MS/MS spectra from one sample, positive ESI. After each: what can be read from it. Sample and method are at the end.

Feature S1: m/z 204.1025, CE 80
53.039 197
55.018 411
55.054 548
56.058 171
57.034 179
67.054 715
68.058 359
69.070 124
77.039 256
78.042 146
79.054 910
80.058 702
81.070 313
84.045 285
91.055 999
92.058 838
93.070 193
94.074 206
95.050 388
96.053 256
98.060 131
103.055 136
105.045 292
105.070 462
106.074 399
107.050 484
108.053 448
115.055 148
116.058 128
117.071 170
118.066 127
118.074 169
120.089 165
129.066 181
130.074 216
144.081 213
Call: Composition C12H14NO2+; not identified further. (p = 0.99).
Annotated peaks: m/z 144.081 C10H10N+ (loss of C2H4O2); m/z 118.066 C8H8N+ (loss of C4H6O2); m/z 117.071 C9H9+ (loss of C3H5NO2); m/z 115.055 C9H7+ (loss of C3H7NO2); m/z 107.050 C7H7O+ (loss of C5H7NO); m/z 105.070 C8H9+ (loss of C4H5NO2); m/z 103.055 C8H7+; m/z 98.060 C5H8NO+; m/z 95.050 C6H7O+; m/z 93.070 C7H9+; m/z 91.055 C7H7+; m/z 84.045 C4H6NO+; m/z 81.070 C6H9+; m/z 79.054 C6H7+; m/z 77.039 C6H5+; m/z 69.070 C5H9+; m/z 67.054 C5H7+; m/z 57.034 C3H5O+; m/z 55.054 C4H7+; m/z 55.018 C3H3O+; m/z 53.039 C4H5+

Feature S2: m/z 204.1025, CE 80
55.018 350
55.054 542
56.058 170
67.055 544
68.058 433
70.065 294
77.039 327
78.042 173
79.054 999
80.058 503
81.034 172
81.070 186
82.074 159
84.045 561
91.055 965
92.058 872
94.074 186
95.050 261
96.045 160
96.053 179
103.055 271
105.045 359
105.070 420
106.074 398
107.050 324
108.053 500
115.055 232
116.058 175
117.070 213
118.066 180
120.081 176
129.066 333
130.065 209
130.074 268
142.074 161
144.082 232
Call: Composition C12H14NO2+; not identified further. (p = 0.99).
Annotated peaks: m/z 144.082 C10H10N+ (loss of C2H4O2); m/z 130.065 C9H8N+ (loss of C3H6O2); m/z 120.081 C8H10N+ (loss of C4H4O2); m/z 118.066 C8H8N+ (loss of C4H6O2); m/z 117.070 C9H9+ (loss of C3H5NO2); m/z 115.055 C9H7+ (loss of C3H7NO2); m/z 107.050 C7H7O+ (loss of C5H7NO); m/z 105.070 C8H9+ (loss of C4H5NO2); m/z 103.055 C8H7+; m/z 96.045 C5H6NO+; m/z 95.050 C6H7O+; m/z 91.055 C7H7+; m/z 84.045 C4H6NO+; m/z 81.070 C6H9+; m/z 81.034 C5H5O+; m/z 79.054 C6H7+; m/z 77.039 C6H5+; m/z 70.065 C4H8N+; m/z 67.055 C5H7+; m/z 55.054 C4H7+; m/z 55.018 C3H3O+

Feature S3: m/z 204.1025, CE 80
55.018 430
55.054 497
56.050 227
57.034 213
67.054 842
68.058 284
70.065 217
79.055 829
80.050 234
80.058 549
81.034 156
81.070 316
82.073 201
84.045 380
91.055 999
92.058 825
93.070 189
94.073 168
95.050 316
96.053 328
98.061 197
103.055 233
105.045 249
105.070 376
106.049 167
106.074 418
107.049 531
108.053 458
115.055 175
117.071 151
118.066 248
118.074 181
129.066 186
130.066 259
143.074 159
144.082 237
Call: Composition C12H14NO2+; not identified further. (p = 0.99).
Annotated peaks: m/z 144.082 C10H10N+ (loss of C2H4O2); m/z 143.074 C10H9N+•; m/z 130.066 C9H8N+ (loss of C3H6O2); m/z 118.066 C8H8N+ (loss of C4H6O2); m/z 117.071 C9H9+ (loss of C3H5NO2); m/z 115.055 C9H7+ (loss of C3H7NO2); m/z 107.049 C7H7O+ (loss of C5H7NO); m/z 105.070 C8H9+ (loss of C4H5NO2); m/z 103.055 C8H7+; m/z 98.061 C5H8NO+; m/z 95.050 C6H7O+; m/z 93.070 C7H9+; m/z 91.055 C7H7+; m/z 84.045 C4H6NO+; m/z 81.070 C6H9+; m/z 81.034 C5H5O+; m/z 80.050 C5H6N+; m/z 79.055 C6H7+; m/z 70.065 C4H8N+; m/z 67.054 C5H7+; m/z 57.034 C3H5O+; m/z 56.050 C3H6N+; m/z 55.054 C4H7+; m/z 55.018 C3H3O+

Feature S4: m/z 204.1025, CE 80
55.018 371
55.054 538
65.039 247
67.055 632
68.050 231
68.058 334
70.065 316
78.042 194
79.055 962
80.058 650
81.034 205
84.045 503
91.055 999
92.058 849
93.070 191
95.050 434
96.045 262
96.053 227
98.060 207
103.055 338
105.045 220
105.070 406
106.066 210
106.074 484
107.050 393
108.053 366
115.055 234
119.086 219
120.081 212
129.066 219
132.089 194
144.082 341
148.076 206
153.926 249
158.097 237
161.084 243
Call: Composition C12H14NO2+; not identified further. (p = 0.99).
Annotated peaks: m/z 161.084 C10H11NO+•; m/z 158.097 C11H12N+ (loss of CH2O2); m/z 148.076 C9H10NO+ (loss of C3H4O); m/z 144.082 C10H10N+ (loss of C2H4O2); m/z 120.081 C8H10N+ (loss of C4H4O2); m/z 119.086 C9H11+ (loss of C3H3NO2); m/z 115.055 C9H7+ (loss of C3H7NO2); m/z 107.050 C7H7O+ (loss of C5H7NO); m/z 106.066 C7H8N+ (loss of C5H6O2); m/z 105.070 C8H9+ (loss of C4H5NO2); m/z 103.055 C8H7+; m/z 98.060 C5H8NO+; m/z 96.045 C5H6NO+; m/z 95.050 C6H7O+; m/z 93.070 C7H9+; m/z 91.055 C7H7+; m/z 84.045 C4H6NO+; m/z 81.034 C5H5O+; m/z 79.055 C6H7+; m/z 70.065 C4H8N+; m/z 68.050 C4H6N+; m/z 67.055 C5H7+; m/z 65.039 C5H5+; m/z 55.054 C4H7+; m/z 55.018 C3H3O+

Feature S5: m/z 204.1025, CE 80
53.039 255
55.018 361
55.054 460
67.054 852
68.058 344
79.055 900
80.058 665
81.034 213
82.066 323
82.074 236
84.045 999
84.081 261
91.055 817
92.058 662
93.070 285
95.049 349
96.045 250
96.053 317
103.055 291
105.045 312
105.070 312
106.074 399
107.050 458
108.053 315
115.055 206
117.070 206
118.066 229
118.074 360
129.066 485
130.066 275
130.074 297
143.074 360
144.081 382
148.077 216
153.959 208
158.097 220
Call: Composition C12H14NO2+; not identified further. (p = 0.99).
Annotated peaks: m/z 158.097 C11H12N+ (loss of CH2O2); m/z 148.077 C9H10NO+ (loss of C3H4O); m/z 144.081 C10H10N+ (loss of C2H4O2); m/z 143.074 C10H9N+•; m/z 130.066 C9H8N+ (loss of C3H6O2); m/z 118.066 C8H8N+ (loss of C4H6O2); m/z 117.070 C9H9+ (loss of C3H5NO2); m/z 115.055 C9H7+ (loss of C3H7NO2); m/z 107.050 C7H7O+ (loss of C5H7NO); m/z 105.070 C8H9+ (loss of C4H5NO2); m/z 103.055 C8H7+; m/z 96.045 C5H6NO+; m/z 95.049 C6H7O+; m/z 93.070 C7H9+; m/z 91.055 C7H7+; m/z 84.081 C5H10N+; m/z 84.045 C4H6NO+; m/z 82.066 C5H8N+; m/z 81.034 C5H5O+; m/z 79.055 C6H7+; m/z 67.054 C5H7+; m/z 55.054 C4H7+; m/z 55.018 C3H3O+; m/z 53.039 C4H5+

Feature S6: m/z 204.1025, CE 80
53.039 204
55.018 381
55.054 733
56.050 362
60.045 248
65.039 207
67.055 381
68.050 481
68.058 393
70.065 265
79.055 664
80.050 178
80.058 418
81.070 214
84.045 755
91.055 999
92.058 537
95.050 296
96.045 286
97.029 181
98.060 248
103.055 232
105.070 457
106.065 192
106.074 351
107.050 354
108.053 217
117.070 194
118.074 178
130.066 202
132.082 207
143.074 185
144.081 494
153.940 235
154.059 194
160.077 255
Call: Composition C12H14NO2+; not identified further. (p = 0.97).
Annotated peaks: m/z 160.077 C10H10NO+ (loss of C2H4O); m/z 144.081 C10H10N+ (loss of C2H4O2); m/z 143.074 C10H9N+•; m/z 132.082 C9H10N+ (loss of C3H4O2); m/z 130.066 C9H8N+ (loss of C3H6O2); m/z 117.070 C9H9+ (loss of C3H5NO2); m/z 107.050 C7H7O+ (loss of C5H7NO); m/z 106.065 C7H8N+ (loss of C5H6O2); m/z 105.070 C8H9+ (loss of C4H5NO2); m/z 103.055 C8H7+; m/z 98.060 C5H8NO+; m/z 97.029 C5H5O2+; m/z 96.045 C5H6NO+; m/z 95.050 C6H7O+; m/z 91.055 C7H7+; m/z 84.045 C4H6NO+; m/z 81.070 C6H9+; m/z 80.050 C5H6N+; m/z 79.055 C6H7+; m/z 70.065 C4H8N+; m/z 68.050 C4H6N+; m/z 67.055 C5H7+; m/z 65.039 C5H5+; m/z 60.045 C2H6NO+; m/z 56.050 C3H6N+; m/z 55.054 C4H7+; m/z 55.018 C3H3O+; m/z 53.039 C4H5+

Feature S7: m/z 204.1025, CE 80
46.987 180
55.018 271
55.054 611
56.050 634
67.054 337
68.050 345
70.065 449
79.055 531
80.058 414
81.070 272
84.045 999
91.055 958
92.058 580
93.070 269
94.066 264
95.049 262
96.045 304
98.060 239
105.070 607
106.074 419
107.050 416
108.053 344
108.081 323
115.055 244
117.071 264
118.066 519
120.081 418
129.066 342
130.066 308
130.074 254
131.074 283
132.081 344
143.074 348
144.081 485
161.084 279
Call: Composition C12H14NO2+; not identified further. (p = 0.99).
Annotated peaks: m/z 161.084 C10H11NO+•; m/z 144.081 C10H10N+ (loss of C2H4O2); m/z 143.074 C10H9N+•; m/z 132.081 C9H10N+ (loss of C3H4O2); m/z 131.074 C9H9N+•; m/z 130.066 C9H8N+ (loss of C3H6O2); m/z 120.081 C8H10N+ (loss of C4H4O2); m/z 118.066 C8H8N+ (loss of C4H6O2); m/z 117.071 C9H9+ (loss of C3H5NO2); m/z 115.055 C9H7+ (loss of C3H7NO2); m/z 108.081 C7H10N+ (loss of C5H4O2); m/z 107.050 C7H7O+ (loss of C5H7NO); m/z 105.070 C8H9+ (loss of C4H5NO2); m/z 98.060 C5H8NO+; m/z 96.045 C5H6NO+; m/z 95.049 C6H7O+; m/z 94.066 C6H8N+; m/z 93.070 C7H9+; m/z 91.055 C7H7+; m/z 84.045 C4H6NO+; m/z 81.070 C6H9+; m/z 79.055 C6H7+; m/z 70.065 C4H8N+; m/z 68.050 C4H6N+; m/z 67.054 C5H7+; m/z 56.050 C3H6N+; m/z 55.054 C4H7+; m/z 55.018 C3H3O+

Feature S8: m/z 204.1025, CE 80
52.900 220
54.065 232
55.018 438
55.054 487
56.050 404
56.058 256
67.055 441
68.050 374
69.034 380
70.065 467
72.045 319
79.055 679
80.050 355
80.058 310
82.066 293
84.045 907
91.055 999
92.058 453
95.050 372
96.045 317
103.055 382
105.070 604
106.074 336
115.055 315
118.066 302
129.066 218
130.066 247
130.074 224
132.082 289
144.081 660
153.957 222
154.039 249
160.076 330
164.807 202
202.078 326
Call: Composition C12H14NO2+; not identified further. (p = 0.97).
Annotated peaks: m/z 160.076 C10H10NO+ (loss of C2H4O); m/z 144.081 C10H10N+ (loss of C2H4O2); m/z 132.082 C9H10N+ (loss of C3H4O2); m/z 130.066 C9H8N+ (loss of C3H6O2); m/z 118.066 C8H8N+ (loss of C4H6O2); m/z 115.055 C9H7+ (loss of C3H7NO2); m/z 105.070 C8H9+ (loss of C4H5NO2); m/z 103.055 C8H7+; m/z 96.045 C5H6NO+; m/z 95.050 C6H7O+; m/z 91.055 C7H7+; m/z 84.045 C4H6NO+; m/z 82.066 C5H8N+; m/z 80.050 C5H6N+; m/z 79.055 C6H7+; m/z 72.045 C3H6NO+; m/z 70.065 C4H8N+; m/z 69.034 C4H5O+; m/z 68.050 C4H6N+; m/z 67.055 C5H7+; m/z 56.050 C3H6N+; m/z 55.054 C4H7+; m/z 55.018 C3H3O+

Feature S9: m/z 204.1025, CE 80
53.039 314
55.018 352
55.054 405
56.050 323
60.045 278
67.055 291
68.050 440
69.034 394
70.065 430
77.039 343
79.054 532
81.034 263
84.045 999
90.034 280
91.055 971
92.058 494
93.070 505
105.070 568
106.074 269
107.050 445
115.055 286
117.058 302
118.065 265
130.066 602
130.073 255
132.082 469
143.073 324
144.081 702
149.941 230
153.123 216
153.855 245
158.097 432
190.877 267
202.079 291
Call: Composition C12H14NO2+; not identified further. (p = 0.99).
Annotated peaks: m/z 158.097 C11H12N+ (loss of CH2O2); m/z 144.081 C10H10N+ (loss of C2H4O2); m/z 143.073 C10H9N+•; m/z 132.082 C9H10N+ (loss of C3H4O2); m/z 130.066 C9H8N+ (loss of C3H6O2); m/z 118.065 C8H8N+ (loss of C4H6O2); m/z 117.058 C8H7N+•; m/z 115.055 C9H7+ (loss of C3H7NO2); m/z 107.050 C7H7O+ (loss of C5H7NO); m/z 105.070 C8H9+ (loss of C4H5NO2); m/z 93.070 C7H9+; m/z 91.055 C7H7+; m/z 90.034 C6H4N+; m/z 84.045 C4H6NO+; m/z 81.034 C5H5O+; m/z 79.054 C6H7+; m/z 77.039 C6H5+; m/z 70.065 C4H8N+; m/z 69.034 C4H5O+; m/z 68.050 C4H6N+; m/z 67.055 C5H7+; m/z 60.045 C2H6NO+; m/z 56.050 C3H6N+; m/z 55.054 C4H7+; m/z 55.018 C3H3O+; m/z 53.039 C4H5+

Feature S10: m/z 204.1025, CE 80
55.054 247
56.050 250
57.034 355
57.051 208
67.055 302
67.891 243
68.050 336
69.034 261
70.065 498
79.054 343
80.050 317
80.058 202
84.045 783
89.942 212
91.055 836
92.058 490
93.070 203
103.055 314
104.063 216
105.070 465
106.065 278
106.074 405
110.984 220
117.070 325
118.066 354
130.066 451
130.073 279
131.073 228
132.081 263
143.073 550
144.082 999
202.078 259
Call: Composition C12H14NO2+; not identified further. (p = 0.99).
Annotated peaks: m/z 144.082 C10H10N+ (loss of C2H4O2); m/z 143.073 C10H9N+•; m/z 132.081 C9H10N+ (loss of C3H4O2); m/z 131.073 C9H9N+•; m/z 130.066 C9H8N+ (loss of C3H6O2); m/z 118.066 C8H8N+ (loss of C4H6O2); m/z 117.070 C9H9+ (loss of C3H5NO2); m/z 106.065 C7H8N+ (loss of C5H6O2); m/z 105.070 C8H9+ (loss of C4H5NO2); m/z 104.063 C8H8+•; m/z 103.055 C8H7+; m/z 93.070 C7H9+; m/z 91.055 C7H7+; m/z 84.045 C4H6NO+; m/z 80.050 C5H6N+; m/z 79.054 C6H7+; m/z 70.065 C4H8N+; m/z 69.034 C4H5O+; m/z 68.050 C4H6N+; m/z 67.055 C5H7+; m/z 57.034 C3H5O+; m/z 56.050 C3H6N+; m/z 55.054 C4H7+

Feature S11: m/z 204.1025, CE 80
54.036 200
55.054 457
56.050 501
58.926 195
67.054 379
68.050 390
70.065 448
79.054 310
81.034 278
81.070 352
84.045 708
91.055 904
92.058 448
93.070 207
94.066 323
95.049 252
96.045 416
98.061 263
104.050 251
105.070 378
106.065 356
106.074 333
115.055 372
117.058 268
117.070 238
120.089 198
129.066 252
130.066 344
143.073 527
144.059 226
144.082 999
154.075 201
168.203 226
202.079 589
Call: Composition C12H14NO2+; not identified further. (p = 0.91).
Annotated peaks: m/z 144.082 C10H10N+ (loss of C2H4O2); m/z 144.059 C10H8O+•; m/z 143.073 C10H9N+•; m/z 130.066 C9H8N+ (loss of C3H6O2); m/z 117.070 C9H9+ (loss of C3H5NO2); m/z 117.058 C8H7N+•; m/z 115.055 C9H7+ (loss of C3H7NO2); m/z 106.065 C7H8N+ (loss of C5H6O2); m/z 105.070 C8H9+ (loss of C4H5NO2); m/z 104.050 C7H6N+; m/z 98.061 C5H8NO+; m/z 96.045 C5H6NO+; m/z 95.049 C6H7O+; m/z 94.066 C6H8N+; m/z 93.070 C7H9+; m/z 91.055 C7H7+; m/z 84.045 C4H6NO+; m/z 81.070 C6H9+; m/z 81.034 C5H5O+; m/z 79.054 C6H7+; m/z 70.065 C4H8N+; m/z 68.050 C4H6N+; m/z 67.054 C5H7+; m/z 56.050 C3H6N+; m/z 55.054 C4H7+

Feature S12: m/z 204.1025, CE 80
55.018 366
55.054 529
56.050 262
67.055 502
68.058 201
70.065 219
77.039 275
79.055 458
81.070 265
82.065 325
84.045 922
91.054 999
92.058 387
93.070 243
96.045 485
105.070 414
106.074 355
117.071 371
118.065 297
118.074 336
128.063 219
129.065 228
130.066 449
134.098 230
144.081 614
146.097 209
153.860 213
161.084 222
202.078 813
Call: Composition C12H14NO2+; not identified further. (p = 0.91).
Annotated peaks: m/z 161.084 C10H11NO+•; m/z 146.097 C10H12N+ (loss of C2H2O2); m/z 144.081 C10H10N+ (loss of C2H4O2); m/z 134.098 C9H12N+ (loss of C3H2O2); m/z 130.066 C9H8N+ (loss of C3H6O2); m/z 128.063 C10H8+•; m/z 118.065 C8H8N+ (loss of C4H6O2); m/z 117.071 C9H9+ (loss of C3H5NO2); m/z 105.070 C8H9+ (loss of C4H5NO2); m/z 96.045 C5H6NO+; m/z 93.070 C7H9+; m/z 91.054 C7H7+; m/z 84.045 C4H6NO+; m/z 82.065 C5H8N+; m/z 81.070 C6H9+; m/z 79.055 C6H7+; m/z 77.039 C6H5+; m/z 70.065 C4H8N+; m/z 67.055 C5H7+; m/z 56.050 C3H6N+; m/z 55.054 C4H7+; m/z 55.018 C3H3O+

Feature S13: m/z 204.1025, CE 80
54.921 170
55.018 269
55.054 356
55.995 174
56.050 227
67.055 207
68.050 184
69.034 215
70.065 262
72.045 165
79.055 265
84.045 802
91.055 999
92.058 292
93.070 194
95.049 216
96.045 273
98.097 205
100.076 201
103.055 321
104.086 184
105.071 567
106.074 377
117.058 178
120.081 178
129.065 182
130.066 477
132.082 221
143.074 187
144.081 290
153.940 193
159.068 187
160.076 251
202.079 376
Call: Composition C12H14NO2+; not identified further. (p = 0.97).
Annotated peaks: m/z 160.076 C10H10NO+ (loss of C2H4O); m/z 159.068 C10H9NO+•; m/z 144.081 C10H10N+ (loss of C2H4O2); m/z 143.074 C10H9N+•; m/z 132.082 C9H10N+ (loss of C3H4O2); m/z 130.066 C9H8N+ (loss of C3H6O2); m/z 120.081 C8H10N+ (loss of C4H4O2); m/z 117.058 C8H7N+•; m/z 105.071 C8H9+ (loss of C4H5NO2); m/z 103.055 C8H7+; m/z 100.076 C5H10NO+; m/z 96.045 C5H6NO+; m/z 95.049 C6H7O+; m/z 93.070 C7H9+; m/z 91.055 C7H7+; m/z 84.045 C4H6NO+; m/z 79.055 C6H7+; m/z 72.045 C3H6NO+; m/z 70.065 C4H8N+; m/z 69.034 C4H5O+; m/z 68.050 C4H6N+; m/z 67.055 C5H7+; m/z 56.050 C3H6N+; m/z 55.054 C4H7+; m/z 55.018 C3H3O+

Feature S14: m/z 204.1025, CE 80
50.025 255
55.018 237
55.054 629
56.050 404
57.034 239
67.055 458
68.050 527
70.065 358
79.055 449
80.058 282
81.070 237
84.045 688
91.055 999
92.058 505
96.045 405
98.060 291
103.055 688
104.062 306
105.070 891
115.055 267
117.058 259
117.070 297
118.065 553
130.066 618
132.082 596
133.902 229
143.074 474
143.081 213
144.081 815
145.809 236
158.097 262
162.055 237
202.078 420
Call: Composition C12H14NO2+; not identified further. (p = 0.99).
Annotated peaks: m/z 158.097 C11H12N+ (loss of CH2O2); m/z 144.081 C10H10N+ (loss of C2H4O2); m/z 143.074 C10H9N+•; m/z 132.082 C9H10N+ (loss of C3H4O2); m/z 130.066 C9H8N+ (loss of C3H6O2); m/z 118.065 C8H8N+ (loss of C4H6O2); m/z 117.070 C9H9+ (loss of C3H5NO2); m/z 117.058 C8H7N+•; m/z 115.055 C9H7+ (loss of C3H7NO2); m/z 105.070 C8H9+ (loss of C4H5NO2); m/z 104.062 C8H8+•; m/z 103.055 C8H7+; m/z 98.060 C5H8NO+; m/z 96.045 C5H6NO+; m/z 91.055 C7H7+; m/z 84.045 C4H6NO+; m/z 81.070 C6H9+; m/z 79.055 C6H7+; m/z 70.065 C4H8N+; m/z 68.050 C4H6N+; m/z 67.055 C5H7+; m/z 57.034 C3H5O+; m/z 56.050 C3H6N+; m/z 55.054 C4H7+; m/z 55.018 C3H3O+

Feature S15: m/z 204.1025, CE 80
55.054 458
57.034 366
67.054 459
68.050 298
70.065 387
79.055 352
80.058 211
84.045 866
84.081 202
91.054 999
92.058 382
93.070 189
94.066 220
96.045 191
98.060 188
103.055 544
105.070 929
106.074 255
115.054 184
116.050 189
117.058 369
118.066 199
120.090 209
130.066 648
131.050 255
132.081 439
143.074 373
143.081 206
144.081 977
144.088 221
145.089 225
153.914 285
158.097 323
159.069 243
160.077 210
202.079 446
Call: Composition C12H14NO2+; not identified further. (p = 0.99).
Annotated peaks: m/z 160.077 C10H10NO+ (loss of C2H4O); m/z 159.069 C10H9NO+•; m/z 158.097 C11H12N+ (loss of CH2O2); m/z 145.089 C10H11N+•; m/z 144.081 C10H10N+ (loss of C2H4O2); m/z 143.074 C10H9N+•; m/z 132.081 C9H10N+ (loss of C3H4O2); m/z 131.050 C9H7O+ (loss of C3H7NO); m/z 130.066 C9H8N+ (loss of C3H6O2); m/z 118.066 C8H8N+ (loss of C4H6O2); m/z 117.058 C8H7N+•; m/z 116.050 C8H6N+ (loss of C4H8O2); m/z 115.054 C9H7+ (loss of C3H7NO2); m/z 105.070 C8H9+ (loss of C4H5NO2); m/z 103.055 C8H7+; m/z 98.060 C5H8NO+; m/z 96.045 C5H6NO+; m/z 94.066 C6H8N+; m/z 93.070 C7H9+; m/z 91.054 C7H7+; m/z 84.081 C5H10N+; m/z 84.045 C4H6NO+; m/z 79.055 C6H7+; m/z 70.065 C4H8N+; m/z 68.050 C4H6N+; m/z 67.054 C5H7+; m/z 57.034 C3H5O+; m/z 55.054 C4H7+

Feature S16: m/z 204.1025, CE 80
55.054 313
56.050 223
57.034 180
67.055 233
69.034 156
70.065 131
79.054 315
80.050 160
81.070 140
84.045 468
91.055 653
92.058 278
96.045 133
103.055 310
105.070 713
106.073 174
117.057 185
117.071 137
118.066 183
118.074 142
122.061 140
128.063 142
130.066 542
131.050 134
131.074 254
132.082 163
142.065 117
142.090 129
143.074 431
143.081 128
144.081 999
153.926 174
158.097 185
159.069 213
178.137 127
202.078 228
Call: Composition C12H14NO2+; not identified further. (p = 0.99).
Annotated peaks: m/z 159.069 C10H9NO+•; m/z 158.097 C11H12N+ (loss of CH2O2); m/z 144.081 C10H10N+ (loss of C2H4O2); m/z 143.074 C10H9N+•; m/z 142.065 C10H8N+ (loss of C2H6O2); m/z 132.082 C9H10N+ (loss of C3H4O2); m/z 131.074 C9H9N+•; m/z 131.050 C9H7O+ (loss of C3H7NO); m/z 130.066 C9H8N+ (loss of C3H6O2); m/z 128.063 C10H8+•; m/z 122.061 C7H8NO+ (loss of C5H6O); m/z 118.066 C8H8N+ (loss of C4H6O2); m/z 117.071 C9H9+ (loss of C3H5NO2); m/z 117.057 C8H7N+•; m/z 105.070 C8H9+ (loss of C4H5NO2); m/z 103.055 C8H7+; m/z 96.045 C5H6NO+; m/z 91.055 C7H7+; m/z 84.045 C4H6NO+; m/z 81.070 C6H9+; m/z 80.050 C5H6N+; m/z 79.054 C6H7+; m/z 70.065 C4H8N+; m/z 69.034 C4H5O+; m/z 67.055 C5H7+; m/z 57.034 C3H5O+; m/z 56.050 C3H6N+; m/z 55.054 C4H7+

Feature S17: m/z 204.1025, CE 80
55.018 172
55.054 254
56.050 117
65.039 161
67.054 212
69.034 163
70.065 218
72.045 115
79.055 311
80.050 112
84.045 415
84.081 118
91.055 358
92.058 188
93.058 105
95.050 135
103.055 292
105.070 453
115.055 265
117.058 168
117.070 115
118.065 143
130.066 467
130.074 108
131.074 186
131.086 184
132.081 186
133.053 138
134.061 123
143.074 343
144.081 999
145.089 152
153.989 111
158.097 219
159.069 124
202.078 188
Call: Composition C12H14NO2+; not identified further. (p = 0.99).
Annotated peaks: m/z 159.069 C10H9NO+•; m/z 158.097 C11H12N+ (loss of CH2O2); m/z 145.089 C10H11N+•; m/z 144.081 C10H10N+ (loss of C2H4O2); m/z 143.074 C10H9N+•; m/z 134.061 C8H8NO+ (loss of C4H6O); m/z 133.053 C8H7NO+•; m/z 132.081 C9H10N+ (loss of C3H4O2); m/z 131.086 C10H11+ (loss of C2H3NO2); m/z 131.074 C9H9N+•; m/z 130.066 C9H8N+ (loss of C3H6O2); m/z 118.065 C8H8N+ (loss of C4H6O2); m/z 117.070 C9H9+ (loss of C3H5NO2); m/z 117.058 C8H7N+•; m/z 115.055 C9H7+ (loss of C3H7NO2); m/z 105.070 C8H9+ (loss of C4H5NO2); m/z 103.055 C8H7+; m/z 95.050 C6H7O+; m/z 91.055 C7H7+; m/z 84.081 C5H10N+; m/z 84.045 C4H6NO+; m/z 80.050 C5H6N+; m/z 79.055 C6H7+; m/z 72.045 C3H6NO+; m/z 70.065 C4H8N+; m/z 69.034 C4H5O+; m/z 67.054 C5H7+; m/z 65.039 C5H5+; m/z 56.050 C3H6N+; m/z 55.054 C4H7+; m/z 55.018 C3H3O+

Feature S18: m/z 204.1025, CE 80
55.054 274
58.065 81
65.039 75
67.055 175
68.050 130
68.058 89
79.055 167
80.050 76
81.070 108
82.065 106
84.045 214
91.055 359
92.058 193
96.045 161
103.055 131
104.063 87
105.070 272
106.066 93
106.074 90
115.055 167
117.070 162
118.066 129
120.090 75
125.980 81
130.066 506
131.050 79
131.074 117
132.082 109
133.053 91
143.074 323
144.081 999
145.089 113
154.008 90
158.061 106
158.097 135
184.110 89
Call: Composition C12H14NO2+; not identified further. (p = 0.99).
Annotated peaks: m/z 158.097 C11H12N+ (loss of CH2O2); m/z 158.061 C10H8NO+ (loss of C2H6O); m/z 145.089 C10H11N+•; m/z 144.081 C10H10N+ (loss of C2H4O2); m/z 143.074 C10H9N+•; m/z 132.082 C9H10N+ (loss of C3H4O2); m/z 131.074 C9H9N+•; m/z 131.050 C9H7O+ (loss of C3H7NO); m/z 130.066 C9H8N+ (loss of C3H6O2); m/z 118.066 C8H8N+ (loss of C4H6O2); m/z 117.070 C9H9+ (loss of C3H5NO2); m/z 115.055 C9H7+ (loss of C3H7NO2); m/z 106.066 C7H8N+ (loss of C5H6O2); m/z 105.070 C8H9+ (loss of C4H5NO2); m/z 103.055 C8H7+; m/z 96.045 C5H6NO+; m/z 91.055 C7H7+; m/z 84.045 C4H6NO+; m/z 82.065 C5H8N+; m/z 81.070 C6H9+; m/z 80.050 C5H6N+; m/z 79.055 C6H7+; m/z 68.050 C4H6N+; m/z 67.055 C5H7+; m/z 65.039 C5H5+; m/z 58.065 C3H8N+; m/z 55.054 C4H7+

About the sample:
Acquired on: Thermo Orbitrap Exploris 480
Study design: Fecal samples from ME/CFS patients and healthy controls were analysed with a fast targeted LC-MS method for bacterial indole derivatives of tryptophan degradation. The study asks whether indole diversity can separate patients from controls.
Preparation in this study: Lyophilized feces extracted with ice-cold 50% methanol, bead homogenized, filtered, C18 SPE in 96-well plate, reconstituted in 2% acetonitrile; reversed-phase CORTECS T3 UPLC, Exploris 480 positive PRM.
Material: feces
Clinical group: ME/CFS patient
Extract: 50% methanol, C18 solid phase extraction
Run details: condition: MECFS
Study: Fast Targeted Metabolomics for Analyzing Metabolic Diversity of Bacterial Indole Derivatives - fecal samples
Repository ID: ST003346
